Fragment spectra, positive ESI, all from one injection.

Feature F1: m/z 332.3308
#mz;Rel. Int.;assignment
58.0651;47.4;C3H8N+
86.0966;6.5;C5H12N+
91.0541;100.0;C7H7+
157.1339;2.6;
240.2686;26.1;C16H34N+ (loss of C7H8)
332.3309;40.7;C23H42N+ precursor
Assignment: The ion is C23H42N+. Likely class: Benzene and substituted derivatives. RT 8.6 min. Collision energy 50.

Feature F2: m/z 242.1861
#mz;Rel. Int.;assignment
84.0446;29.2;C4H6NO+
84.0807;100.0;C5H10N+
85.0398;38.6;C3H5N2O+
86.0964;80.3;C5H12N+
112.0762;29.2;C6H10NO+
113.1076;31.6;C6H13N2+
141.1023;51.3;C7H13N2O+
197.1654;24.5;C11H21N2O+ (loss of CH3NO)
225.1232;28.3;
225.1601;98.2;C12H21N2O2+ (loss of NH3)
Assignment: Likely formula C12H23N3O2 ([M+H]+, ion C12H24N3O2+). RT 8.6 min. Collision energy 50.
Structure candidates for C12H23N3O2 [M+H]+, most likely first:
  3-(4-aminobutyl)-6-(2-methylpropyl)piperazine-2,5-dione, CC(C)CC1NC(=O)C(CCCCN)NC1=O: 0.34
  3-(4-aminobutyl)-6-[(2S)-butan-2-yl]piperazine-2,5-dione, CCC(C)C1NC(=O)C(CCCCN)NC1=O (in silico): 0.12
  not listed: 0.54

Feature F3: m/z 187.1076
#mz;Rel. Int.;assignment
44.0495;10.4;C2H6N+
68.9949;2.9;
70.0651;100.0;C4H8N+
72.0807;3.8;
116.0706;19.0;C5H10NO2+ (loss of C3H5NO)
187.1074;4.5;C8H15N2O3+ precursor
Assignment: Likely formula C8H14N2O3 ([M+H]+, ion C8H15N2O3+). Likely class: Carboxylic acids and derivatives. RT 8.6 min. Collision energy 50.
Structure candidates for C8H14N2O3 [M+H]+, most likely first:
  Alanyl-proline, CC(N)C(=O)N1CCCC1C(=O)O: 0.37
  not listed: 0.63

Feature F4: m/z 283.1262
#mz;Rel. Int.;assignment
142.9278;10.1;
152.0322;54.7;C5H7NNaO3+
152.0454;8.1;
154.0842;17.1;C6H13NNaO2+
170.0425;100.0;C5H9NNaO4+
283.1257;52.5;C11H20N2NaO5+ precursor
Assignment: Likely formula C11H20N2O5 ([M+Na]+, ion C11H20N2NaO5+). Likely class: Carboxylic acids and derivatives. RT 8.6 min. Collision energy 50.

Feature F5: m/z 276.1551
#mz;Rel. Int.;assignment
60.0445;10.9;C2H6NO+
84.0807;100.0;C5H10N+
85.0780;7.9;
85.0840;42.6;
86.0963;21.6;C5H12N+
111.0555;8.5;C5H7N2O+
120.0807;9.0;C8H10N+
139.0867;20.4;C7H11N2O+
173.1286;8.4;C8H17N2O2+
195.1126;35.8;C10H15N2O2+ (loss of CH7NO3)
Assignment: Likely formula C11H21N3O5 ([M+H]+, ion C11H22N3O5+). RT 8.6 min. Collision energy 50.

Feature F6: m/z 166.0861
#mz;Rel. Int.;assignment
93.0700;3.2;C7H9+ (loss of C2H3NO2)
103.0542;14.1;C8H7+ (loss of CH5NO2)
107.0489;2.5;C7H7O+ (loss of C2H5NO)
120.0807;100.0;C8H10N+ (loss of CH2O2)
131.0488;2.8;C9H7O+ (loss of H2O + NH3)
Assignment: Phenylalanine, C9H11NO2, [M+H]+, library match (level 2). SMILES NC(Cc1ccccc1)C(=O)O. Belongs to Organic acids and derivatives > Carboxylic acids and derivatives. RT 8.6 min. Collision energy 50.

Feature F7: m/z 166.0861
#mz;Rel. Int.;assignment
79.0540;2.1;C6H7+ (loss of C3H5NO2)
93.0698;3.0;C7H9+ (loss of C2H3NO2)
103.0541;16.4;C8H7+ (loss of CH5NO2)
107.0490;3.4;C7H7O+ (loss of C2H5NO)
120.0806;100.0;C8H10N+ (loss of CH2O2)
131.0491;2.4;C9H7O+ (loss of H2O + NH3)
Assignment: Putatively Phenylalanine (C9H11NO2, [M+H]+): NC(Cc1ccccc1)C(=O)O. Class: Organic acids and derivatives > Carboxylic acids and derivatives. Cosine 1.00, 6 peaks. RT 8.7 min. Collision energy 50.

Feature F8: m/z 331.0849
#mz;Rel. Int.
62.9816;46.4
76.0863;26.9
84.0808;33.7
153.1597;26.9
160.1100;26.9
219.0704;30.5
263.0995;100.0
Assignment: No annotation. RT 8.6 min. Collision energy 50.

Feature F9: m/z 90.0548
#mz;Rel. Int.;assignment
41.0238;2.2;
44.0494;100.0;C2H6N+ (loss of CH2O2)
72.0810;3.1;
90.0550;6.2;C3H8NO2+ precursor
Assignment: Likely formula C3H7NO2 ([M+H]+, ion C3H8NO2+). Likely class: Carboxylic acids and derivatives. RT 8.6 min. Collision energy 50.
Structure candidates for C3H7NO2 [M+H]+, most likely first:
  Alanine, CC(N)C(=O)O: 0.26
  Sarcosine, CNCC(=O)O: 0.13
  not listed: 0.61

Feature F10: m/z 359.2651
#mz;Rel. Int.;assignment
72.0804;16.0;C4H10N+
73.0842;4.9;
84.0807;100.0;C5H10N+
85.0779;6.4;
85.0840;33.6;
101.1081;3.9;
129.1024;32.7;C6H13N2O+
130.1056;20.6;
184.1515;4.5;
Assignment: Likely formula C17H34N4O4 ([M+H]+, ion C17H35N4O4+). RT 8.7 min. Collision energy 50.

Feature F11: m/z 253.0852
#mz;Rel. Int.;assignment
56.0495;53.2;C3H6N+
60.0442;100.0;C2H6NO+
74.0236;54.3;C2H4NO2+
84.0445;55.2;C4H6NO+
110.0715;27.1;
130.0499;96.1;C5H8NO3+
136.0757;35.8;C8H10NO+
166.0533;32.5;C5H12NO3S+ (loss of C3H5NO2)
171.0776;33.1;
189.0868;94.0;C7H13N2O4+ (loss of CH4OS)
Assignment: Likely formula C8H16N2O5S ([M+H]+, ion C8H17N2O5S+). RT 8.7 min. Collision energy 50.
Structure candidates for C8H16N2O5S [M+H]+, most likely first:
  CS(=O)CCC(NC(=O)C(N)CO)C(=O)O (in silico): 0.16
  not listed: 0.84

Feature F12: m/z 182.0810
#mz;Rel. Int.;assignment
51.9556;13.4;
91.0546;59.9;C7H7+ benzyl/tropylium
91.0608;13.1;
95.0490;27.1;C6H7O+ from *c1ccc(O)cc1
119.0493;53.3;C8H7O+ (loss of CH5NO2)
123.0438;54.7;C7H7O2+ (loss of C2H5NO)
136.0756;100.0;C8H10NO+ tyrosine immonium
147.0443;22.5;C9H7O2+ (loss of H2O + NH3)
Assignment: Neutral formula C9H11NO3 ([M+H]+); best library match Tyrosine, SMILES NC(Cc1ccc(O)cc1)C(=O)O. Class: Carboxylic acids and derivatives. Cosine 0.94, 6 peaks. RT 8.6 min. Collision energy 50.

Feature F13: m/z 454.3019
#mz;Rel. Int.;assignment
70.0651;100.0;C4H8N+
84.0806;17.1;C5H10N+
86.0964;5.8;C5H12N+
129.1025;6.0;C6H13N2O+
130.0862;6.8;C6H12NO2+
147.1132;6.4;C6H15N2O2+
183.1490;8.8;C10H19N2O+
226.1535;4.8;
244.1659;24.5;C11H22N3O3+
392.8778;3.1;
Assignment: Likely formula C22H39N5O5 ([M+H]+, ion C22H40N5O5+). RT 8.6 min. Collision energy 50.
Structure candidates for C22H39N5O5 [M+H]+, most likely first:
  CCC(C)C(N)C(=O)N1CCCC1C(=O)N1CCCC1C(=O)NC(CCCCN)C(=O)O (in silico): 0.20
  not listed: 0.80

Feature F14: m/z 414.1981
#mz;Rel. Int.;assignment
68.0494;5.7;C4H6N+
70.0651;100.0;C4H8N+
86.0597;22.2;C4H8NO+
127.0866;17.1;C6H11N2O+
141.1021;9.8;C7H13N2O+
143.0820;15.8;C6H11N2O2+
155.0812;10.2;C7H11N2O2+
169.0970;8.3;C8H13N2O2+
171.0766;15.6;C7H11N2O3+
244.1296;18.0;C10H18N3O4+
Assignment: Likely formula C17H27N5O7 ([M+H]+, ion C17H28N5O7+). RT 8.6 min. Collision energy 50.
Structure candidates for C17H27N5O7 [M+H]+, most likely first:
  CC(NC(=O)C1CCCN1C(=O)CNC(=O)C1CC(O)CN1)C(=O)NCC(=O)O (in silico): 0.17
  not listed: 0.83

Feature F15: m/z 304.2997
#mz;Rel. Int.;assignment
58.0650;37.5;C3H8N+
91.0542;100.0;C7H7+
176.0661;6.2;
212.2374;23.2;C14H30N+ (loss of C7H8)
304.3000;31.0;C21H38N+ precursor
Assignment: Benzododecinium, CCCCCCCCCCCC[N+](C)(C)Cc1ccccc1 or a close isomer (C21H38N, [M]+). RT 8.6 min. Collision energy 50.
Structure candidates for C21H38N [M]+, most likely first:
  Benzododecinium, CCCCCCCCCCCC[N+](C)(C)Cc1ccccc1: 0.97
  not listed: 0.03

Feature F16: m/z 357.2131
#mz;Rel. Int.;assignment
70.0650;16.2;C4H8N+
72.0807;64.5;C4H10N+
84.0443;29.9;C4H6NO+
84.0807;100.0;C5H10N+
129.1021;33.5;C6H13N2O+
130.0862;38.1;C6H12NO2+
138.0910;7.6;
147.1127;24.3;C6H15N2O2+
183.1127;35.5;C9H15N2O2+
357.2124;22.0;C16H29N4O5+ precursor
Assignment: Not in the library, but it fragments like PyroGlu-Pro-Lys (NCCCCC(NC(=O)C1CCCN1C(=O)C1CCC(=O)N1)C(=O)O) offset by +2.0157 = +H2. (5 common, 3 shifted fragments) Formula C16H28N4O5, [M+H]+. Probably two more hydrogens (a reduced form); the site is not known. The formula is firmer than the structure. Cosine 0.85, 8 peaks. RT 8.6 min. Collision energy 50.

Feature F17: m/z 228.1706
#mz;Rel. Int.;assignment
70.0651;100.0;C4H8N+
72.0806;44.0;C4H10N+
84.0805;58.4;C5H10N+
85.0396;17.5;C3H5N2O+
99.0918;38.4;C5H11N2+
112.0758;19.3;C6H10NO+
127.0865;44.3;C6H11N2O+
183.1497;30.6;C10H19N2O+ (loss of CH3NO)
211.1442;85.2;C11H19N2O2+ (loss of NH3)
228.1711;17.0;C11H22N3O2+ precursor
Assignment: The ion is C11H22N3O2+. RT 8.6 min. Collision energy 50.
Structure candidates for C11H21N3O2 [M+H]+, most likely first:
  CC(C)CC1NC(=O)C(CCCN)NC1=O (in silico): 0.07
  3-(4-aminobutyl)-6-propan-2-ylpiperazine-2,5-dione, CC(C)C1NC(=O)C(CCCCN)NC1=O (in silico): 0.04
  not listed: 0.89

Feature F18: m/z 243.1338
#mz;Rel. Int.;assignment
56.0494;6.0;C3H6N+
69.0698;4.5;C5H9+
84.0443;100.0;C4H6NO+
84.0804;3.9;
86.0963;97.7;C5H12N+
98.0965;8.1;C6H12N+
129.0658;9.0;C5H9N2O2+
132.1018;19.6;C6H14NO2+
132.9871;2.9;
197.1283;12.9;C10H17N2O2+ (loss of CH2O2)
Assignment: The ion is C11H19N2O4+. Likely class: Carboxylic acids and derivatives. RT 8.6 min. Collision energy 50.

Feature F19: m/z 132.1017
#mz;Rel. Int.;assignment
43.0543;2.9;C3H7+ (loss of C3H7NO2)
44.0494;13.2;C2H6N+ (loss of C4H8O2)
57.0334;3.1;
69.0698;6.4;C5H9+ (loss of CH5NO2)
86.0963;100.0;C5H12N+ (loss of CH2O2)
132.1020;2.6;C6H14NO2+ precursor
Assignment: Formula C6H13NO2, ion [M+H]+. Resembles Leucine (CC(C)CC(N)C(=O)O) but not peak for peak; possibly an isomer. The isomer Norleucine (CCCCC(N)C(=O)O) fits about as well. Belongs to Carboxylic acids and derivatives. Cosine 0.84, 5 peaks. May be an in-source fragment of F18. RT 8.6 min. Collision energy 50.

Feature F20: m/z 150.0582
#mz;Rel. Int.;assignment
56.0494;100.0;C3H6N+ (loss of C2H6O2S)
61.0106;71.6;C2H5S+ (loss of C3H7NO2)
74.0238;5.7;C2H4NO2+ (loss of C3H8S)
84.0446;3.8;C4H6NO+ (loss of CH6OS)
87.0263;11.1;C4H7S+ (loss of CH5NO2)
102.0548;9.4;C4H8NO2+ (loss of CH4S)
104.0528;39.2;C4H10NS+ (loss of CH2O2)
133.0316;23.7;C5H9O2S+ (loss of NH3)
150.0585;3.6;C5H12NO2S+ precursor
Assignment: [M+H]+, C5H11NO2S, CSCCC(N)C(=O)O, Methionine [level 2]. (Organic acids and derivatives > Carboxylic acids and derivatives). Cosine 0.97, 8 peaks. RT 8.7 min. Collision energy 50.

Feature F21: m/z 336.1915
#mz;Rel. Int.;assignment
56.0497;9.1;C3H6N+
58.0651;50.1;C3H8N+
70.0652;24.3;C4H8N+
84.0808;100.0;C5H10N+
110.0962;57.0;C7H12N+
136.0761;17.4;C8H10NO+
173.1295;21.5;
274.1963;11.8;
319.1634;11.5;
Assignment: Likely formula C17H25N3O4 ([M+H]+, ion C17H26N3O4+). Likely class: Carboxylic acids and derivatives. RT 8.6 min. Collision energy 50.
Structure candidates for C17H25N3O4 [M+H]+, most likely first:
  NCCCN1CCCC1C(=O)NC(Cc1ccc(O)cc1)C(=O)O (in silico): 0.12
  not listed: 0.88

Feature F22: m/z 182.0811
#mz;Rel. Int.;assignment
70.0650;11.2;
91.0544;52.2;C7H7+ (loss of C2H5NO3)
95.0491;23.6;C6H7O+ (loss of C3H5NO2)
119.0492;42.4;C8H7O+ (loss of CH5NO2)
123.0441;44.8;C7H7O2+ (loss of C2H5NO)
136.0755;100.0;C8H10NO+ (loss of CH2O2)
165.0558;18.1;
Assignment: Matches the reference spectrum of Tyrosine. Formula C9H11NO3, ion [M+H]+, structure O=C(O)C(N)Cc1ccc(O)cc1. Class: Organic acids and derivatives / Carboxylic acids and derivatives. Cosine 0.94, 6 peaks. RT 8.6 min. Collision energy 50.

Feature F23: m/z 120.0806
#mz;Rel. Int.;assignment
42.0338;1.5;
56.0495;8.9;C3H6N+ (loss of C5H4)
74.0599;9.5;
77.0384;2.3;C6H5+ (loss of C2H5N)
91.0542;5.7;C7H7+ (loss of CH3N)
93.0697;10.2;C7H9+ (loss of HCN)
102.0548;1.9;
103.0541;51.1;C8H7+ (loss of NH3)
118.0655;1.4;
120.0807;100.0;C8H10N+ precursor
Assignment: The ion is C8H10N+. May be an in-source fragment. RT 8.6 min. Collision energy 50.

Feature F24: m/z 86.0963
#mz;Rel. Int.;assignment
41.0385;19.0;C3H5+ (loss of C2H7N)
42.0337;4.2;C2H4N+ (loss of C3H8)
43.0542;15.1;C3H7+ (loss of C2H5N)
44.0494;68.2;C2H6N+ (loss of C3H6)
57.0573;5.0;
58.0650;2.8;C3H8N+ (loss of C2H4)
68.0495;1.9;
69.0334;2.8;
69.0698;28.6;C5H9+ (loss of NH3)
86.0963;100.0;C5H12N+ precursor
Assignment: The ion is C5H12N+. May be an in-source fragment. RT 8.7 min. Collision energy 50.

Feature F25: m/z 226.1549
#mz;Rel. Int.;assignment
70.0650;69.8;C4H8N+
84.0446;6.6;C4H6NO+
84.0807;31.3;C5H10N+
96.0575;6.4;
125.0709;76.3;C6H9N2O+
154.0737;15.5;C7H10N2O2+•
181.1327;8.8;C10H17N2O+ (loss of CH3NO)
203.8157;7.2;
209.1284;100.0;C11H17N2O2+ (loss of NH3)
226.1548;15.3;C11H20N3O2+ precursor
Assignment: Likely formula C11H19N3O2 ([M+H]+, ion C11H20N3O2+). Likely class: Carboxylic acids and derivatives. RT 8.6 min. Collision energy 50.
Structure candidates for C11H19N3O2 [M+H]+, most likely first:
  NCCCCC1NC(=O)C2CCCN2C1=O: 0.30
  not listed: 0.70

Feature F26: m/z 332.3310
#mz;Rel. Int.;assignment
53.0128;2.3;
58.0650;38.5;C3H8N+
86.0966;5.9;C5H12N+
91.0542;100.0;C7H7+
115.8971;2.5;
132.1549;2.4;
239.8451;2.3;
240.2684;23.5;C16H34N+ (loss of C7H8)
250.1058;2.3;
332.3315;43.0;C23H42N+ precursor
Assignment: The ion is C23H42N+. Likely class: Benzene and substituted derivatives. RT 8.6 min. Collision energy 50.

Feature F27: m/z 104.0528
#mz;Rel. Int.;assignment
43.0177;4.1;
56.0494;94.0;C3H6N+ (loss of CH4S)
57.0336;5.7;
58.0651;15.1;C3H8N+ (loss of CH2S)
61.0106;100.0;C2H5S+ (loss of C2H5N)
69.0335;6.7;
87.0441;13.8;
96.8542;3.8;
Assignment: The ion is C4H10NS+. May be an in-source fragment. RT 8.6 min. Collision energy 50.

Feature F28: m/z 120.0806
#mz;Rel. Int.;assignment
42.0337;2.0;C2H4N+ (loss of C6H6)
56.0494;9.6;C3H6N+ (loss of C5H4)
74.0599;11.2;
77.0385;3.3;C6H5+ (loss of C2H5N)
91.0543;5.1;C7H7+ (loss of CH3N)
93.0698;9.8;C7H9+ (loss of HCN)
95.0488;1.1;
102.0547;1.6;
103.0541;50.3;C8H7+ (loss of NH3)
120.0806;100.0;C8H10N+ precursor
Assignment: The ion is C8H10N+. May be an in-source fragment. RT 8.7 min. Collision energy 50.

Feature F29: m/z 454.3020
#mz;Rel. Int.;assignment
70.0651;100.0;C4H8N+
84.0806;12.8;C5H10N+
86.0966;4.5;C5H12N+
129.1024;6.7;C6H13N2O+
130.0864;7.0;C6H12NO2+
147.1127;8.7;C6H15N2O2+
183.1493;9.1;C10H19N2O+
226.1558;4.8;
244.1654;22.3;C11H22N3O3+
341.2172;3.1;C16H29N4O4+
Assignment: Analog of prolylprolyllysine (NCCCCC(NC(=O)C1CCCN1C(=O)C1CCCN1)C(=O)O); mass difference +113.0841, +C6H11NO. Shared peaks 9, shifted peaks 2. Ion C22H40N5O5+, neutral C22H39N5O5. The scaffold is a hypothesis. RT 8.7 min. Collision energy 50.

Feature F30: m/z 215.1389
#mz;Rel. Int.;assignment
70.0650;100.0;C4H8N+
72.0807;3.3;
116.0708;2.6;
215.1390;2.6;C10H19N2O3+ precursor
Assignment: The ion is C10H19N2O3+. Likely class: Carboxylic acids and derivatives. RT 8.6 min. Collision energy 50.

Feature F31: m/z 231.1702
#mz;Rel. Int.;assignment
55.0541;16.1;C4H7+
69.0700;8.0;
70.0652;5.1;C4H8N+
71.0683;2.1;
72.0807;100.0;C4H10N+
86.0963;81.3;C5H12N+
132.1020;2.4;C6H14NO2+ (loss of C5H9NO)
Assignment: [M+H]+, C11H22N2O3, CCC(C)C(NC(=O)C(N)C(C)C)C(=O)O, ValylIsoleucine [level 2] Isomers are not excluded. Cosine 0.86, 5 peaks. RT 8.6 min. Collision energy 50.

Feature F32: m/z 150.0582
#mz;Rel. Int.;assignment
56.0494;100.0;C3H6N+ (loss of C2H6O2S)
61.0106;75.8;C2H5S+ (loss of C3H7NO2)
74.0236;6.1;C2H4NO2+ (loss of C3H8S)
74.0601;4.8;C3H8NO+ (loss of C2H4OS)
84.0447;4.0;C4H6NO+ (loss of CH6OS)
84.9451;2.7;
87.0263;10.5;C4H7S+ (loss of CH5NO2)
102.0551;11.3;C4H8NO2+ (loss of CH4S)
104.0527;35.3;C4H10NS+ (loss of CH2O2)
133.0320;23.7;C5H9O2S+ (loss of NH3)
Assignment: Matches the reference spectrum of Methionine. Formula C5H11NO2S, ion [M+H]+, structure C(N)(CCSC)C(=O)O. Class: Organic acids and derivatives > Carboxylic acids and derivatives. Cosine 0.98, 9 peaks. RT 8.6 min. Collision energy 50.

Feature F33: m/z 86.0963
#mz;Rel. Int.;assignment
41.0385;22.1;C3H5+ (loss of C2H7N)
42.0337;2.6;
43.0542;20.3;C3H7+ (loss of C2H5N)
44.0494;71.7;C2H6N+ (loss of C3H6)
57.0572;9.0;
58.0650;2.7;
69.0335;3.5;
69.0698;31.6;C5H9+ (loss of NH3)
86.0963;100.0;C5H12N+ precursor
Assignment: The ion is C5H12N+. May be an in-source fragment. RT 8.6 min. Collision energy 50.

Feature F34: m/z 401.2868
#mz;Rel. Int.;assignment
69.0697;12.0;C5H9+
70.0650;71.7;C4H8N+
86.0963;100.0;C5H12N+
112.0869;10.0;C5H10N3+
115.0869;8.3;C5H11N2O+
175.1190;26.2;C6H15N4O2+
253.1659;18.7;C12H21N4O2+
271.1765;20.4;C12H23N4O3+
288.2028;79.5;C12H26N5O3+
401.2881;22.2;C18H37N6O4+ precursor
Assignment: isoleucylleucylarginine, CCC(C)C(N)C(=O)NC(CC(C)C)C(=O)NC(CCCN=C(N)N)C(=O)O or a close isomer (C18H36N6O4, [M+H]+). RT 8.6 min. Collision energy 50.

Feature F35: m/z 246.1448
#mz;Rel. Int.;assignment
72.0807;43.7;C4H10N+
84.0806;13.8;C5H10N+
84.8977;14.3;
86.0964;100.0;C5H12N+
87.0998;41.3;
126.1492;10.6;
143.1178;20.8;C7H15N2O+
190.0455;10.9;
Assignment: Likely formula C10H19N3O4 ([M+H]+, ion C10H20N3O4+). RT 8.7 min. Collision energy 50.

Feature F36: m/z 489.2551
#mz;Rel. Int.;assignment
70.0651;38.2;C4H8N+
72.0808;94.5;C4H10N+
84.0440;22.0;C4H6NO+
86.0777;13.3;
86.0964;100.0;C5H12N+
102.0551;16.0;C4H8NO2+
148.0593;18.8;
215.1382;32.8;C10H19N2O3+
247.1321;12.2;C15H19O3+
266.8352;14.8;
Assignment: The ion is C21H37N4O9+. Likely class: Polypeptides. RT 8.7 min. Collision energy 50.

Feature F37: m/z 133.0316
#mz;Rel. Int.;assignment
44.9793;24.1;CHS+ (loss of C4H8O2)
58.9951;10.9;C2H3S+ (loss of C3H6O2)
61.0106;88.7;C2H5S+ (loss of C3H4O2)
85.0106;8.0;C4H5S+ (loss of CH4O2)
85.0286;12.5;C4H5O2+ (loss of CH4S)
86.0966;7.0;
87.0262;100.0;C4H7S+ (loss of CH2O2)
87.0996;37.4;
105.0007;7.6;C3H5O2S+ (loss of C2H4)
133.0318;25.1;C5H9O2S+ precursor
Assignment: The ion is C5H9O2S+. May be an in-source fragment. RT 8.6 min. Collision energy 50.

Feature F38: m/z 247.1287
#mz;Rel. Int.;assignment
69.0698;6.9;C5H9+
70.0287;23.4;C3H4NO+
70.0651;7.2;C4H8N+
74.0236;31.6;C2H4NO2+
86.0964;100.0;C5H12N+
88.0394;4.1;C3H6NO2+
132.1018;12.6;C6H14NO2+
155.1180;4.5;C8H15N2O+ (loss of C2H4O4)
201.1233;11.2;C9H17N2O3+ (loss of CH2O2)
Assignment: Likely formula C10H18N2O5 ([M+H]+, ion C10H19N2O5+). RT 8.6 min. Collision energy 50.
Structure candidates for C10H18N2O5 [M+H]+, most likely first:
  beta-Aspartylleucine, CC(C)CC(NC(=O)CC(N)C(=O)O)C(=O)O: 0.43
  Asp-Ile, CCC(C)C(NC(=O)C(N)CC(=O)O)C(=O)O: 0.03
  not listed: 0.54

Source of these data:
Species: Escherichia coli
Acquired on: Thermo Orbitrap Exploris 240
Material: culture supernatant
Dose: 4x MIC
Strain: clinical isolate
Time: 0 h
Study: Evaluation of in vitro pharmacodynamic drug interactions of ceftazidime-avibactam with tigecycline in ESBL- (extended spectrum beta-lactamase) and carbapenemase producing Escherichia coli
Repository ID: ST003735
